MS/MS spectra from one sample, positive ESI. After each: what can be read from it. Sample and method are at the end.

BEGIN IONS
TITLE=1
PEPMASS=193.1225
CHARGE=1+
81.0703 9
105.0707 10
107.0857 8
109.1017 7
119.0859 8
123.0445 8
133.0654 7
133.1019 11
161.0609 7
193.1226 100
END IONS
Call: Ion formula C12H17O2+; adduct and structure open. (p = 1.00). Retention 313 s.
Fragment ions: 81.0703 = C6H9+; 105.0707 = C8H9+ (loss of C4H8O2); 107.0857 = C8H11+ (loss of C4H6O2); 109.1017 = C8H13+ (loss of C4H4O2); 119.0859 = C9H11+ (loss of C3H6O2); 123.0445 = C7H7O2+ (loss of C5H10); 133.0654 = C9H9O+ (loss of C3H8O); 133.1019 = C10H13+ (loss of C2H4O2); 193.1226 = C12H17O2+ (precursor)

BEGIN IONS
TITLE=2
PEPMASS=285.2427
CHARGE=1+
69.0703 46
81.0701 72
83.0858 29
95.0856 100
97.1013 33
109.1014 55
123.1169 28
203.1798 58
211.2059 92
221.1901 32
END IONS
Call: C17H33O3+; most likely C17H32O3 as [M+H]+. No structure assigned. (p = 0.75). Retention 316 s.
Fragment ions: 69.0703 = C5H9+; 81.0701 = C6H9+; 83.0858 = C6H11+; 95.0856 = C7H11+; 97.1013 = C7H13+; 109.1014 = C8H13+; 123.1169 = C9H15+; 203.1798 = C15H23+ (loss of C2H10O3); 211.2059 = C14H27O+ (loss of C3H6O2); 221.1901 = C15H25O+ (loss of C2H8O2)

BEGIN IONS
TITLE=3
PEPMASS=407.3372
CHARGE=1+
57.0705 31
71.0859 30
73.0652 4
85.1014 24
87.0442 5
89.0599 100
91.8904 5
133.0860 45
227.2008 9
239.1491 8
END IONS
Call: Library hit: Laureth-5; C22H46O6; [M+H]+; O(CCOCCO)CCOCCOCCOCCCCCCCCCCCC. Chain, branch and double-bond positions are not determined. (Organooxygen compounds). Retention 316 s.
Fragment ions: 57.0705 = C4H9+; 71.0859 = C5H11+; 73.0652 = C4H9O+; 85.1014 = C6H13+; 87.0442 = C4H7O2+; 239.1491 = C10H23O6+

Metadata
Organism or sample type: Homo sapiens
Mass spectrometer: Q Exactive
Sample: material: skin swab
Study: Pharm vs Control Skin study
Keywords: Skin, Metabolomics, Drugs
Accession: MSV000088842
